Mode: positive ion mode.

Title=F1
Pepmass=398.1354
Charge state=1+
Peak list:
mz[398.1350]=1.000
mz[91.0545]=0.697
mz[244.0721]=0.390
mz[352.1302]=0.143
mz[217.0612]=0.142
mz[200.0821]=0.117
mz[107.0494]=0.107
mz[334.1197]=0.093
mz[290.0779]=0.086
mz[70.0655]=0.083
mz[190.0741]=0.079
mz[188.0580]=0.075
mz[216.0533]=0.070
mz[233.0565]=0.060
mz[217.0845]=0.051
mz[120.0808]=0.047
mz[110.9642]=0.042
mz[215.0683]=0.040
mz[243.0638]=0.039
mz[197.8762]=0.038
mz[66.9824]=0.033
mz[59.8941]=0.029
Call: C20H20N3O6+; most likely C20H19N3O6 as [M+H]+. No structure assigned. RT = 242 s.
Annotated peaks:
  70.0655 C4H8N+
  91.0545 C7H7+
  107.0494 C7H7O+
  120.0808 C8H10N+
  188.0580 C10H8N2O2+•
  190.0741 C10H10N2O2+•
  200.0821 C11H10N3O+
  217.0612 C11H9N2O3+
  233.0565 C11H9N2O4+
  244.0721 C12H10N3O3+
  290.0779 C13H12N3O5+
  334.1197 C19H16N3O3+ (loss of CH2O2 + H2O)
  352.1302 C19H18N3O4+ (loss of CH2O2)
  398.1350 precursor

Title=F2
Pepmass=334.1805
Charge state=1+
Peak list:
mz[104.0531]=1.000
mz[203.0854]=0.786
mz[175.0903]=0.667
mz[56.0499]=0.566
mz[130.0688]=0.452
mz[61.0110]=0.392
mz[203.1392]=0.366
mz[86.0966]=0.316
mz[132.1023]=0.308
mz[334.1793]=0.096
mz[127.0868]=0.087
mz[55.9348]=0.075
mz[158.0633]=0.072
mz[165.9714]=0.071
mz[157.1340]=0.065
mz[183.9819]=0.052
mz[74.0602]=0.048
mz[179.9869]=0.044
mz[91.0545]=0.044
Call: C14H28N3O4S+; most likely C14H27N3O4S as [M+H]+. No structure assigned. Likely class: Carboxylic acids and derivatives. RT = 240 s.
Chance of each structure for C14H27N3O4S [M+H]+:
  Met-Ala-Leu, CSCCC(N)C(=O)NC(C)C(=O)NC(CC(C)C)C(=O)O: 0.20
  Met-Ala-Ile, CCC(C)C(NC(=O)C(C)NC(=O)C(N)CCSC)C(=O)O: 0.03
  something else: 0.77
Annotated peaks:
  56.0499 C3H6N+
  61.0110 C2H5S+
  74.0602 C3H8NO+
  86.0966 C5H12N+
  91.0545 C7H7+
  104.0531 C4H10NS+
  127.0868 C6H11N2O+
  130.0688 C6H12NS+
  132.1023 C6H14NO2+
  157.1340 C8H17N2O+
  158.0633 C7H12NOS+
  175.0903 C7H15N2OS+
  203.0854 C8H15N2O2S+
  203.1392 C9H19N2O3+
  334.1793 precursor

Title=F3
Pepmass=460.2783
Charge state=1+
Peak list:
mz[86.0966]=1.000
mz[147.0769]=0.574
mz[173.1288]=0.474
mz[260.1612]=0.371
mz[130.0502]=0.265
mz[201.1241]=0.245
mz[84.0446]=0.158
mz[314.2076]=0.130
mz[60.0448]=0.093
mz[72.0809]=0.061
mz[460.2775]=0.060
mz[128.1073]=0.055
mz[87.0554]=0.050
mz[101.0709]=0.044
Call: C20H38N5O7+; most likely C20H37N5O7 as [M+H]+. No structure assigned. RT = 234 s.
Annotated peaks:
  60.0448 C2H6NO+
  72.0809 C4H10N+
  84.0446 C4H6NO+
  86.0966 C5H12N+
  87.0554 C3H7N2O+
  101.0709 C4H9N2O+
  128.1073 C7H14NO+
  130.0502 C5H8NO3+
  147.0769 C5H11N2O3+
  173.1288 C8H17N2O2+
  201.1241 C9H17N2O3+
  260.1612 C11H22N3O4+
  314.2076 C15H28N3O4+
  460.2775 precursor

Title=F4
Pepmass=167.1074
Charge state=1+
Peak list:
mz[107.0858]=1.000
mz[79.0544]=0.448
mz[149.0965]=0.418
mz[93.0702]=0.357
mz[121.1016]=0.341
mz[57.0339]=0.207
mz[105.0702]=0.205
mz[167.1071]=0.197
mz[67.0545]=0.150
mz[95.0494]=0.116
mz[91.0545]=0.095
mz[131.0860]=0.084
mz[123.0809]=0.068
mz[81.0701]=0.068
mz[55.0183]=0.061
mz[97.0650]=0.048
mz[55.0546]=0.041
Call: The ion is C10H15O2+. RT = 248 s.
Annotated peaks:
  55.0183 C3H3O+
  55.0546 C4H7+
  57.0339 C3H5O+
  67.0545 C5H7+
  79.0544 C6H7+ (loss of C4H8O2)
  81.0701 C6H9+ (loss of C4H6O2)
  91.0545 C7H7+ (loss of C3H8O2)
  93.0702 C7H9+ (loss of C3H6O2)
  95.0494 C6H7O+ (loss of C4H8O)
  97.0650 C6H9O+ (loss of C4H6O)
  105.0702 C8H9+ (loss of C2H6O2)
  107.0858 C8H11+ (loss of C2H4O2)
  121.1016 C9H13+ (loss of CH2O2)
  123.0809 C8H11O+ (loss of C2H4O)
  131.0860 C10H11+ (loss of 2 H2O)
  149.0965 C10H13O+ (loss of H2O)
  167.1071 precursor

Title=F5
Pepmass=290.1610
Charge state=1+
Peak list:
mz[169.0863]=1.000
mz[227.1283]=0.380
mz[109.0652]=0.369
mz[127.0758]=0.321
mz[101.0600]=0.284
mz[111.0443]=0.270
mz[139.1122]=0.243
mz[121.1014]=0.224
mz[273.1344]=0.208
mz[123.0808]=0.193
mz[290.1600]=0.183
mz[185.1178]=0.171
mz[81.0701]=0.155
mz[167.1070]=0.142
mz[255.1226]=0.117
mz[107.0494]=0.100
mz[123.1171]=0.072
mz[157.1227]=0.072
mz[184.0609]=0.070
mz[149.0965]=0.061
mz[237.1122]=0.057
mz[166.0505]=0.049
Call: The ion is C13H24NO6+. RT = 246 s.
Annotated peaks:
  81.0701 C6H9+
  101.0600 C5H9O2+
  107.0494 C7H7O+
  109.0652 C7H9O+
  111.0443 C6H7O2+
  121.1014 C9H13+
  123.0808 C8H11O+
  123.1171 C9H15+
  127.0758 C7H11O2+
  139.1122 C9H15O+
  149.0965 C10H13O+
  157.1227 C9H17O2+
  167.1070 C10H15O2+
  169.0863 C9H13O3+
  185.1178 C10H17O3+
  227.1283 C12H19O4+ (loss of CH5NO2)
  237.1122 C13H17O4+ (loss of 2 H2O + NH3)
  255.1226 C13H19O5+ (loss of H2O + NH3)
  273.1344 C13H21O6+ (loss of NH3)
  290.1600 precursor

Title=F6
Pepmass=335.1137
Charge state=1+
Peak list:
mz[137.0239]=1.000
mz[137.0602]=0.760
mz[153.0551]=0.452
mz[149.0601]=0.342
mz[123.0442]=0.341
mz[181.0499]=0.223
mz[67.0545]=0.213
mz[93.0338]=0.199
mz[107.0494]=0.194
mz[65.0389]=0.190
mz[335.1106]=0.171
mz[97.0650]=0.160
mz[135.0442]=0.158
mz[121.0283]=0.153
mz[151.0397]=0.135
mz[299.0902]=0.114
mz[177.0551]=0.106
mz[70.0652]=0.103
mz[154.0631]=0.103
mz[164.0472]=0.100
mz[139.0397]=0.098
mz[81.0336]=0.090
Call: Formula only (level 4): C17H18O7, [M+H]+. RT = 234 s.
Annotated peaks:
  65.0389 C5H5+
  67.0545 C5H7+
  81.0336 C5H5O+
  93.0338 C6H5O+
  97.0650 C6H9O+
  107.0494 C7H7O+
  121.0283 C7H5O2+
  123.0442 C7H7O2+
  135.0442 C8H7O2+
  137.0239 C7H5O3+
  137.0602 C8H9O2+
  139.0397 C7H7O3+
  149.0601 C9H9O2+
  151.0397 C8H7O3+
  153.0551 C8H9O3+
  154.0631 C8H10O3+•
  164.0472 C9H8O3+•
  177.0551 C10H9O3+
  181.0499 C9H9O4+
  335.1106 precursor

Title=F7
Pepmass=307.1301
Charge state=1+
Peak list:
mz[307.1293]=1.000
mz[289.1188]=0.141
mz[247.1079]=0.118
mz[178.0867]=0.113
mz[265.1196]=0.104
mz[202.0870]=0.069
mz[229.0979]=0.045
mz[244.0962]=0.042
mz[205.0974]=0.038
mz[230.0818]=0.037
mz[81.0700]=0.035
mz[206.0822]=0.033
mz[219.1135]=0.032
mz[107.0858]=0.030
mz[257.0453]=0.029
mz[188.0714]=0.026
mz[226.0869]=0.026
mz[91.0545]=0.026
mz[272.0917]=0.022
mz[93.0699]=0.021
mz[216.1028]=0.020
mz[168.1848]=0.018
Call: The ion is C15H19N2O5+. RT = 239 s.
Annotated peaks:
  81.0700 C6H9+
  91.0545 C7H7+
  93.0699 C7H9+
  107.0858 C8H11+
  178.0867 C10H12NO2+
  188.0714 C11H10NO2+
  202.0870 C12H12NO2+
  205.0974 C11H13N2O2+
  206.0822 C11H12NO3+
  216.1028 C13H14NO2+ (loss of C2H5NO3)
  219.1135 C12H15N2O2+ (loss of C3H4O3)
  226.0869 C14H12NO2+ (loss of CH7NO3)
  229.0979 C13H13N2O2+ (loss of C2H6O3)
  230.0818 C13H12NO3+ (loss of C2H7NO2)
  247.1079 C13H15N2O3+ (loss of C2H4O2)
  265.1196 C13H17N2O4+ (loss of C2H2O)
  272.0917 C15H14NO4+ (loss of H2O + NH3)
  289.1188 C15H17N2O4+ (loss of H2O)
  307.1293 precursor

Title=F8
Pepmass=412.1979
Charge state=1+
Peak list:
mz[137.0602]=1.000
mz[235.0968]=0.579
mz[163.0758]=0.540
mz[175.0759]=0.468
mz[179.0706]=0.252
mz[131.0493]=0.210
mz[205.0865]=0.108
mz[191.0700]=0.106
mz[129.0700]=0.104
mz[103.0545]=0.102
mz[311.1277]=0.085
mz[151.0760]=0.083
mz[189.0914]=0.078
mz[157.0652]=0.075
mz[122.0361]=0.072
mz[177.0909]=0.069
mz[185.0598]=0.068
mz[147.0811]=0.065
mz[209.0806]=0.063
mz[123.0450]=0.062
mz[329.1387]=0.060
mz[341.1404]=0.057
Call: C20H30NO8+; most likely C20H26O8 as [M+NH4]+. No structure assigned. RT = 233 s.
Annotated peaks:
  103.0545 C8H7+
  123.0450 C7H7O2+
  129.0700 C10H9+
  131.0493 C9H7O+
  137.0602 C8H9O2+
  147.0811 C10H11O+
  151.0760 C9H11O2+
  157.0652 C11H9O+
  163.0758 C10H11O2+
  175.0759 C11H11O2+
  177.0909 C11H13O2+
  179.0706 C10H11O3+
  185.0598 C12H9O2+
  189.0914 C12H13O2+
  191.0700 C11H11O3+
  205.0865 C12H13O3+
  209.0806 C11H13O4+
  235.0968 C13H15O4+
  311.1277 C19H19O4+
  329.1387 C19H21O5+ (loss of CH9NO3)
  341.1404 C20H21O5+ (loss of H9NO3)

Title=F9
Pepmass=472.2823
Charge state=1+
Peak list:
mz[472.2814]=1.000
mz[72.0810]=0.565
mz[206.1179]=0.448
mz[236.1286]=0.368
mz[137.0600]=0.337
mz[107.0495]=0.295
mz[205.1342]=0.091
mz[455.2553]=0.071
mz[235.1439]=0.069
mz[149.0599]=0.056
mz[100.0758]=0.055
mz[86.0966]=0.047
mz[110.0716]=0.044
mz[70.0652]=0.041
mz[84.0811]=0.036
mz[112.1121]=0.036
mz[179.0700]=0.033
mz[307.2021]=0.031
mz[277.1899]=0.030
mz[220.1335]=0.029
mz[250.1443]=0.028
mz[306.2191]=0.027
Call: C26H38N3O5+; most likely C26H37N3O5 as [M+H]+. No structure assigned. Likely class: Phenols. RT = 243 s.
Chance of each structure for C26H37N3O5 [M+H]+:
  COc1cc(CCC(=O)NCCCN(CCCCN)C(=O)CCc2ccc(O)cc2)ccc1O (in silico): 0.12
  COc1cc(CCC(=O)N(CCCCN)CCCNC(=O)CCc2ccc(O)cc2)ccc1O (in silico): 0.05
  something else: 0.83
Annotated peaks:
  70.0652 C4H8N+
  72.0810 C4H10N+
  84.0811 C5H10N+
  86.0966 C5H12N+
  100.0758 C5H10NO+
  107.0495 C7H7O+
  110.0716 C5H8N3+
  112.1121 C7H14N+
  137.0600 C8H9O2+
  149.0599 C9H9O2+
  179.0700 C10H11O3+
  205.1342 C12H17N2O+
  206.1179 C12H16NO2+
  220.1335 C13H18NO2+
  235.1439 C13H19N2O2+
  236.1286 C13H18NO3+
  250.1443 C14H20NO3+
  306.2191 C17H28N3O2+
  307.2021 C17H27N2O3+
  455.2553 C26H35N2O5+ (loss of NH3)
  472.2814 precursor

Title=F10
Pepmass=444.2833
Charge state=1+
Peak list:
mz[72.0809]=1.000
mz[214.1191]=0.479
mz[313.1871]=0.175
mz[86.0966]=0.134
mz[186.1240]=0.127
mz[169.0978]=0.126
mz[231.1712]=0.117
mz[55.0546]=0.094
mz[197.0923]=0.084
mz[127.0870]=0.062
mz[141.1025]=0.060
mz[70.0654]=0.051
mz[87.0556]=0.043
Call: C20H38N5O6+; most likely C20H37N5O6 as [M+H]+. No structure assigned. RT = 247 s.
Annotated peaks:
  55.0546 C4H7+
  70.0654 C4H8N+
  72.0809 C4H10N+
  86.0966 C5H12N+
  87.0556 C3H7N2O+
  127.0870 C6H11N2O+
  141.1025 C7H13N2O+
  169.0978 C8H13N2O2+
  186.1240 C8H16N3O2+
  197.0923 C9H13N2O3+
  214.1191 C9H16N3O3+
  231.1712 C11H23N2O3+
  313.1871 C14H25N4O4+

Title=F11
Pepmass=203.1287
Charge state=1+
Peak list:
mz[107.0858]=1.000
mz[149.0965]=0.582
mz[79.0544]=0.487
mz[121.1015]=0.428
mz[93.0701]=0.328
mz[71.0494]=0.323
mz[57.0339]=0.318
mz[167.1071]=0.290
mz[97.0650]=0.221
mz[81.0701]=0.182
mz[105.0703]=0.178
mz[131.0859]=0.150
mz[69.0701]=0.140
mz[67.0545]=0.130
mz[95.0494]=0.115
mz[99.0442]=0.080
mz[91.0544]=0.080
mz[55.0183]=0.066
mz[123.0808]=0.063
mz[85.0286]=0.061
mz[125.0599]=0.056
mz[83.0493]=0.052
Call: C10H19O4+; most likely C10H18O4 as [M+H]+. No structure assigned. RT = 248 s.
Annotated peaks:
  55.0183 C3H3O+
  57.0339 C3H5O+
  67.0545 C5H7+
  69.0701 C5H9+
  71.0494 C4H7O+
  79.0544 C6H7+
  81.0701 C6H9+
  83.0493 C5H7O+
  85.0286 C4H5O2+
  91.0544 C7H7+
  93.0701 C7H9+
  95.0494 C6H7O+
  97.0650 C6H9O+
  99.0442 C5H7O2+
  105.0703 C8H9+ (loss of C2H10O4)
  107.0858 C8H11+ (loss of C2H8O4)
  121.1015 C9H13+ (loss of CH6O4)
  123.0808 C8H11O+ (loss of C2H8O3)
  125.0599 C7H9O2+ (loss of C3H10O2)
  131.0859 C10H11+ (loss of H8O4)
  149.0965 C10H13O+ (loss of 3 H2O)
  167.1071 C10H15O2+ (loss of 2 H2O)

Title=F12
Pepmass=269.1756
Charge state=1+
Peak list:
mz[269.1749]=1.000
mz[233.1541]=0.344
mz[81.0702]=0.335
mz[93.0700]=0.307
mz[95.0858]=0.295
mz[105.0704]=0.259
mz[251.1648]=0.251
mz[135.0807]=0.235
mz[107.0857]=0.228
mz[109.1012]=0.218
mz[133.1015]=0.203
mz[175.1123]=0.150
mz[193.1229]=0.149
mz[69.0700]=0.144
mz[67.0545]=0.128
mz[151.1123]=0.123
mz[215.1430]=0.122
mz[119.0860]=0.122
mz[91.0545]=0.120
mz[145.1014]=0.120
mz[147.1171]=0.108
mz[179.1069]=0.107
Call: The ion is C15H25O4+. RT = 239 s.
Chance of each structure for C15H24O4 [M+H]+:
  CC1CCC2C(C)COC3OC4(C)CCC1C32OO4: 0.07
  Deoxydihydro-artemisinin, CC1CCC2C(C)C(O)OC3OC4(C)CCC1C32O4: 0.06
  something else: 0.87
Annotated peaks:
  67.0545 C5H7+
  69.0700 C5H9+
  81.0702 C6H9+
  91.0545 C7H7+
  93.0700 C7H9+
  95.0858 C7H11+
  105.0704 C8H9+
  107.0857 C8H11+
  109.1012 C8H13+
  119.0860 C9H11+
  133.1015 C10H13+
  135.0807 C9H11O+
  145.1014 C11H13+
  147.1171 C11H15+
  151.1123 C10H15O+
  175.1123 C12H15O+ (loss of C3H10O3)
  179.1069 C11H15O2+ (loss of C4H10O2)
  193.1229 C12H17O2+ (loss of C3H8O2)
  215.1430 C15H19O+ (loss of 3 H2O)
  233.1541 C15H21O2+ (loss of 2 H2O)
  251.1648 C15H23O3+ (loss of H2O)
  269.1749 precursor

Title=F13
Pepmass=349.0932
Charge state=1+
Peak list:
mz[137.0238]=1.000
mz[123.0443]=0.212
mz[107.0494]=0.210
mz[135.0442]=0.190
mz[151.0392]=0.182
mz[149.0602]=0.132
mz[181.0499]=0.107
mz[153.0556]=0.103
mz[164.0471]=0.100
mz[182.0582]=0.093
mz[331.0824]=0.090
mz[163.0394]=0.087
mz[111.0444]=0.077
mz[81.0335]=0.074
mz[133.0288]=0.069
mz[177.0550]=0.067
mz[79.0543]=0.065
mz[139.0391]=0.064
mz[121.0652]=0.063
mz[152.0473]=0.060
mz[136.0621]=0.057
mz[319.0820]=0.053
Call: The ion is C17H17O8+. RT = 244 s.
Annotated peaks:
  79.0543 C6H7+
  81.0335 C5H5O+
  107.0494 C7H7O+
  111.0444 C6H7O2+
  121.0652 C8H9O+
  123.0443 C7H7O2+
  133.0288 C8H5O2+
  135.0442 C8H7O2+
  137.0238 C7H5O3+
  139.0391 C7H7O3+
  149.0602 C9H9O2+
  151.0392 C8H7O3+
  153.0556 C8H9O3+
  163.0394 C9H7O3+
  164.0471 C9H8O3+•
  177.0550 C10H9O3+
  181.0499 C9H9O4+
  319.0820 C16H15O7+ (loss of CH2O)
  331.0824 C17H15O7+ (loss of H2O)

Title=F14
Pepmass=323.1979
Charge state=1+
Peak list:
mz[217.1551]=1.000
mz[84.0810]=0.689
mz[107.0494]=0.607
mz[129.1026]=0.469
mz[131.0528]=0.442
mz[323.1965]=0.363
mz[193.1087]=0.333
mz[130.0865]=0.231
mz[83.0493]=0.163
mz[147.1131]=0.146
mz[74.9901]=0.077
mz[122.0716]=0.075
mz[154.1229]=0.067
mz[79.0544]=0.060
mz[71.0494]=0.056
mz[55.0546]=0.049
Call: C17H27N2O4+; most likely C17H26N2O4 as [M+H]+. No structure assigned. Likely class: Carboxylic acids and derivatives. RT = 232 s.
Chance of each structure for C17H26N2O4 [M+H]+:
  CCCC(=O)NC(CCCCNCc1ccccc1O)C(=O)O (in silico): 0.20
  something else: 0.80
Annotated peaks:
  55.0546 C4H7+
  71.0494 C4H7O+
  79.0544 C6H7+
  83.0493 C5H7O+
  84.0810 C5H10N+
  107.0494 C7H7O+
  129.1026 C6H13N2O+
  130.0865 C6H12NO2+
  147.1131 C6H15N2O2+
  154.1229 C9H16NO+
  217.1551 C10H21N2O3+
  323.1965 precursor

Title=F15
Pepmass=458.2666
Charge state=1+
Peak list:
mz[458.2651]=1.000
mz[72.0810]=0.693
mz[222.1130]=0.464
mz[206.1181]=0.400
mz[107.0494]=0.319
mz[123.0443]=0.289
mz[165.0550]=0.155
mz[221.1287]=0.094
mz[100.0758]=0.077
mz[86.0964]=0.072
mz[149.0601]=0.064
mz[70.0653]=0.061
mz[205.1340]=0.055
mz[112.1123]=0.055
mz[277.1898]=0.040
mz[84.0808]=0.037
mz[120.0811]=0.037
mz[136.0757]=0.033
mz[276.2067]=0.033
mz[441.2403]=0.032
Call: C25H36N3O5+; most likely C25H35N3O5 as [M+H]+. No structure assigned. Likely class: Phenols. RT = 229 s.
Chance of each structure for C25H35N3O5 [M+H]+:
  NCCCCN(CCCNC(=O)CCc1ccc(O)cc1)C(=O)CCc1ccc(O)c(O)c1 (in silico): 0.10
  NCCCCN(CCCNC(=O)CCc1ccc(O)c(O)c1)C(=O)CCc1ccc(O)cc1 (in silico): 0.06
  something else: 0.84
Annotated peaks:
  70.0653 C4H8N+
  72.0810 C4H10N+
  84.0808 C5H10N+
  86.0964 C5H12N+
  100.0758 C5H10NO+
  107.0494 C7H7O+
  112.1123 C7H14N+
  120.0811 C8H10N+
  123.0443 C7H7O2+
  136.0757 C8H10NO+
  149.0601 C9H9O2+
  165.0550 C9H9O3+
  205.1340 C12H17N2O+
  206.1181 C12H16NO2+
  221.1287 C12H17N2O2+
  222.1130 C12H16NO3+
  276.2067 C16H26N3O+
  441.2403 C25H33N2O5+ (loss of NH3)
  458.2651 precursor

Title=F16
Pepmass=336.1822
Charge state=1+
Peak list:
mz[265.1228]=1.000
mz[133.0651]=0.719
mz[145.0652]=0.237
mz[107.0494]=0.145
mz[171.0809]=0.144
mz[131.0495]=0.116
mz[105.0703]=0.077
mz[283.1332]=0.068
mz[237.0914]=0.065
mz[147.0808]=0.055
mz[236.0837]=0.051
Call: C18H26NO5+; most likely C18H22O5 as [M+NH4]+. No structure assigned. RT = 246 s.
Annotated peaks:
  105.0703 C8H9+
  107.0494 C7H7O+
  131.0495 C9H7O+
  133.0651 C9H9O+
  145.0652 C10H9O+
  147.0808 C10H11O+
  171.0809 C12H11O+
  237.0914 C16H13O2+ (loss of C2H13NO3)
  265.1228 C18H17O2+ (loss of H9NO3)
  283.1332 C18H19O3+ (loss of 2 H2O + NH3)

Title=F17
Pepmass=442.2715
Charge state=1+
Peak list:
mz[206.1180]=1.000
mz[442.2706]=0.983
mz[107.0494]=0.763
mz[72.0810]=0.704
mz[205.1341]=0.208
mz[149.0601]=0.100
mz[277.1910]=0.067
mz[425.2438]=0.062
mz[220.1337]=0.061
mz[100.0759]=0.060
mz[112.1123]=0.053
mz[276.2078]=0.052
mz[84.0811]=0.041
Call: C25H36N3O4+; most likely C25H35N3O4 as [M+H]+. No structure assigned. Likely class: Phenols. RT = 237 s.
Chance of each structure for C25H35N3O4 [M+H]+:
  NCCCCN(CCCNC(=O)CCc1ccc(O)cc1)C(=O)CCc1ccc(O)cc1 (in silico): 0.17
  O=C(CCc1ccc(O)cc1)NCCCCNCCCNC(=O)CCc1ccc(O)cc1 (in silico): 0.03
  something else: 0.80
Annotated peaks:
  72.0810 C4H10N+
  84.0811 C5H10N+
  100.0759 C5H10NO+
  107.0494 C7H7O+
  112.1123 C7H14N+
  149.0601 C9H9O2+
  205.1341 C12H17N2O+
  206.1180 C12H16NO2+
  220.1337 C13H18NO2+
  276.2078 C16H26N3O+
  277.1910 C16H25N2O2+
  425.2438 C25H33N2O4+ (loss of NH3)
  442.2706 precursor

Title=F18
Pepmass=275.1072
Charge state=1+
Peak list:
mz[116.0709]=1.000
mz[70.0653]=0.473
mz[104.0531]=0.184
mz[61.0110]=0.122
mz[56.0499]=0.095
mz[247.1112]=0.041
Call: C11H19N2O4S+; most likely C11H18N2O4S as [M+H]+. No structure assigned. Likely class: Carboxylic acids and derivatives. RT = 234 s.
Chance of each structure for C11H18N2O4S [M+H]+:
  CSCCC(NC=O)C(=O)N1CCCC1C(=O)O (in silico): 0.23
  something else: 0.77
Annotated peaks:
  56.0499 C3H6N+
  61.0110 C2H5S+
  70.0653 C4H8N+
  104.0531 C4H10NS+
  116.0709 C5H10NO2+
  247.1112 C10H19N2O3S+ (loss of CO)

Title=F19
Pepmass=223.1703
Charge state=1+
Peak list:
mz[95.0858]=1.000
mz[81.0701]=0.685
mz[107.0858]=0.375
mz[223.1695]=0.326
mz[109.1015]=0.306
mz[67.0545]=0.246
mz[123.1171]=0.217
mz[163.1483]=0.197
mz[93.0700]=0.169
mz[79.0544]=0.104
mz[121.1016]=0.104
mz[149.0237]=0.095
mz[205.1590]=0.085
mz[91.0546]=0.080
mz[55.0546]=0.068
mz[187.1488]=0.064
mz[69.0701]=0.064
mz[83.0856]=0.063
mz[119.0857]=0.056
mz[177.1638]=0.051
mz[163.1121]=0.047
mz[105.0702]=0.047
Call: The ion is C14H23O2+. RT = 245 s.
Annotated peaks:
  55.0546 C4H7+
  67.0545 C5H7+
  69.0701 C5H9+
  79.0544 C6H7+
  81.0701 C6H9+
  83.0856 C6H11+
  91.0546 C7H7+
  93.0700 C7H9+
  95.0858 C7H11+
  105.0702 C8H9+
  107.0858 C8H11+
  109.1015 C8H13+
  119.0857 C9H11+
  121.1016 C9H13+
  123.1171 C9H15+
  163.1121 C11H15O+ (loss of C3H8O)
  163.1483 C12H19+ (loss of C2H4O2)
  177.1638 C13H21+ (loss of CH2O2)
  187.1488 C14H19+ (loss of 2 H2O)
  205.1590 C14H21O+ (loss of H2O)
  223.1695 precursor

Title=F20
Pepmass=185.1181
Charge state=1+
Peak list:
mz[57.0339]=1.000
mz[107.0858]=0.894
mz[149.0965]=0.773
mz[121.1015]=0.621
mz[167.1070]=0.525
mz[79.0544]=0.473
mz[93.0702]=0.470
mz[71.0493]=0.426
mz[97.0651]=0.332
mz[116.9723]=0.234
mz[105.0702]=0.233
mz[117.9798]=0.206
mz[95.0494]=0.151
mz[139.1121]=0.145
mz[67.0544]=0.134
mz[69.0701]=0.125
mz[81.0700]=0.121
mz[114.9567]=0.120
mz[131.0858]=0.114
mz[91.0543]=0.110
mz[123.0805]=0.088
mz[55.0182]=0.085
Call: The ion is C10H17O3+. RT = 249 s.
Annotated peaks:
  55.0182 C3H3O+
  57.0339 C3H5O+
  67.0544 C5H7+
  69.0701 C5H9+
  71.0493 C4H7O+
  79.0544 C6H7+
  81.0700 C6H9+
  91.0543 C7H7+ (loss of C3H10O3)
  93.0702 C7H9+ (loss of C3H8O3)
  95.0494 C6H7O+ (loss of C4H10O2)
  97.0651 C6H9O+ (loss of C4H8O2)
  105.0702 C8H9+ (loss of C2H8O3)
  107.0858 C8H11+ (loss of C2H6O3)
  121.1015 C9H13+ (loss of CH2O2 + H2O)
  123.0805 C8H11O+ (loss of C2H6O2)
  131.0858 C10H11+ (loss of 3 H2O)
  139.1121 C9H15O+ (loss of CH2O2)
  149.0965 C10H13O+ (loss of 2 H2O)
  167.1070 C10H15O2+ (loss of H2O)

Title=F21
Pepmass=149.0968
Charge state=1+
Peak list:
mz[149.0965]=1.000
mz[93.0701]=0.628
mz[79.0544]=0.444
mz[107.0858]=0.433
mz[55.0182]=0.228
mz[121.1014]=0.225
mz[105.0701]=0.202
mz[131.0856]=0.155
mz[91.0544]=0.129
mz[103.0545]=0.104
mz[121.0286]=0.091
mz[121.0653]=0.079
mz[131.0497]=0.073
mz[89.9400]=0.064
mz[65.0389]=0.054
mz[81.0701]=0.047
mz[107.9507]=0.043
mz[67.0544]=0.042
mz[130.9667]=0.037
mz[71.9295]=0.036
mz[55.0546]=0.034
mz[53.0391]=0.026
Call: The ion is C10H13O+. Co-elutes with F20, which gives this ion as a fragment: possibly formed in the source. RT = 249 s.
Annotated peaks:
  53.0391 C4H5+ (loss of C6H8O)
  55.0182 C3H3O+ (loss of C7H10)
  55.0546 C4H7+ (loss of C6H6O)
  65.0389 C5H5+ (loss of C5H8O)
  67.0544 C5H7+ (loss of C5H6O)
  79.0544 C6H7+ (loss of C4H6O)
  81.0701 C6H9+ (loss of C4H4O)
  91.0544 C7H7+ (loss of C3H6O)
  93.0701 C7H9+ (loss of C3H4O)
  103.0545 C8H7+ (loss of C2H6O)
  105.0701 C8H9+ (loss of C2H4O)
  107.0858 C8H11+ (loss of C2H2O)
  121.0653 C8H9O+ (loss of C2H4)
  121.1014 C9H13+ (loss of CO)
  131.0856 C10H11+ (loss of H2O)
  149.0965 precursor

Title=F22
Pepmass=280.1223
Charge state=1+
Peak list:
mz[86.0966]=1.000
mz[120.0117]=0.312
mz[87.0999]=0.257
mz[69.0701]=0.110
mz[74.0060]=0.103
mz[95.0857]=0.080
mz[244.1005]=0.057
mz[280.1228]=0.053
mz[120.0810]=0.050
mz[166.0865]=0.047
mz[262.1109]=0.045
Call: C11H22NO5S+; most likely C11H21NO5S as [M+H]+. No structure assigned. Likely class: Carboxylic acids and derivatives. RT = 241 s.
Chance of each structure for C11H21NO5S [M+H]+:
  CCCCCC(O)C(SCC(N)C(=O)O)C(=O)O (in silico): 0.12
  CCCCCC(SCC(N)C(=O)O)C(O)C(=O)O (in silico): 0.03
  something else: 0.85
Annotated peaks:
  69.0701 C5H9+
  74.0060 C2H4NS+
  86.0966 C5H12N+
  95.0857 C7H11+
  120.0117 C3H6NO2S+
  120.0810 C8H10N+
  166.0865 C9H12NO2+
  244.1005 C11H18NO3S+ (loss of 2 H2O)
  262.1109 C11H20NO4S+ (loss of H2O)
  280.1228 precursor

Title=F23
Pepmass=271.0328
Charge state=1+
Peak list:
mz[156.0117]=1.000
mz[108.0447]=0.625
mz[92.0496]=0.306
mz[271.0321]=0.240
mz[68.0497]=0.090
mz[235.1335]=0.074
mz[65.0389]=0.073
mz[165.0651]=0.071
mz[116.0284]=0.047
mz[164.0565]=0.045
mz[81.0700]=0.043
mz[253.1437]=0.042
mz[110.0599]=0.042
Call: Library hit: sulfamethizole; C9H10N4O2S2; [M+H]+; Cc1nnc(NS(=O)(=O)c2ccc(N)cc2)s1. Belongs to Benzenoids > Benzene and substituted derivatives. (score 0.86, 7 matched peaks). RT = 242 s.
Annotated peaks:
  65.0389 C5H5+
  68.0497 C4H6N+
  92.0496 C6H6N+ (*c1ccc(N)cc1)
  108.0447 C6H6NO+
  110.0599 C6H8NO+
  116.0284 C3H6N3S+
  156.0117 C6H6NO2S+ (*S(=O)(=O)c1ccc(N)cc1)
  271.0321 precursor

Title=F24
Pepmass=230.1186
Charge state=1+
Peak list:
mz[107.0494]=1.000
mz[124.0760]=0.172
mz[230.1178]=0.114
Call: The ion is C14H16NO2+. RT = 247 s.
Annotated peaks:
  107.0494 C7H7O+
  124.0760 C7H10NO+
  230.1178 precursor

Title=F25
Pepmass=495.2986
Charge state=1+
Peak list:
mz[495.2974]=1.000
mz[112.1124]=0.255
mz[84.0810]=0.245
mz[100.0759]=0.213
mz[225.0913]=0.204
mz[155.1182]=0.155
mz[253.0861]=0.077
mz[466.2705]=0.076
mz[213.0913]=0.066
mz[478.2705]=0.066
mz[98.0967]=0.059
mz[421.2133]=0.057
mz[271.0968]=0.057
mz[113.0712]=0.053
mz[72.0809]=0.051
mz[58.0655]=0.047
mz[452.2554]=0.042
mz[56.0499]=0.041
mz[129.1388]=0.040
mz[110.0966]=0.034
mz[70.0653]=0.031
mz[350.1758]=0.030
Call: C28H39N4O4+; most likely C28H38N4O4 as [M+H]+. No structure assigned. Likely class: Macrolactams. RT = 230 s.
Chance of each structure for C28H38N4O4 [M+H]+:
  O=C1CC2NCCCNCCCCN(CCCN1)C(=O)CCc1ccc(O)c(c1)Oc1ccc2cc1 (in silico): 0.17
  O=C1CC2NCCCNCCCCN(CCCN1)C(=O)C(Cc1ccc(O)cc1)c1cc2ccc1O (in silico): 0.03
  something else: 0.80
Annotated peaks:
  56.0499 C3H6N+
  58.0655 C3H8N+
  70.0653 C4H8N+
  72.0809 C4H10N+
  84.0810 C5H10N+
  98.0967 C6H12N+
  100.0759 C5H10NO+
  110.0966 C7H12N+
  112.1124 C7H14N+
  113.0712 C5H9N2O+
  129.1388 C7H17N2+
  155.1182 C8H15N2O+
  213.0913 C14H13O2+
  225.0913 C15H13O2+
  253.0861 C16H13O3+
  271.0968 C16H15O4+
  350.1758 C22H24NO3+
  421.2133 C25H29N2O4+ (loss of C3H10N2)
  452.2554 C26H34N3O4+ (loss of C2H5N)
  466.2705 C27H36N3O4+ (loss of CH3N)
  478.2705 C28H36N3O4+ (loss of NH3)
  495.2974 precursor

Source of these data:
Sample origin: Mus musculus
Instrument: Q Exactive
Data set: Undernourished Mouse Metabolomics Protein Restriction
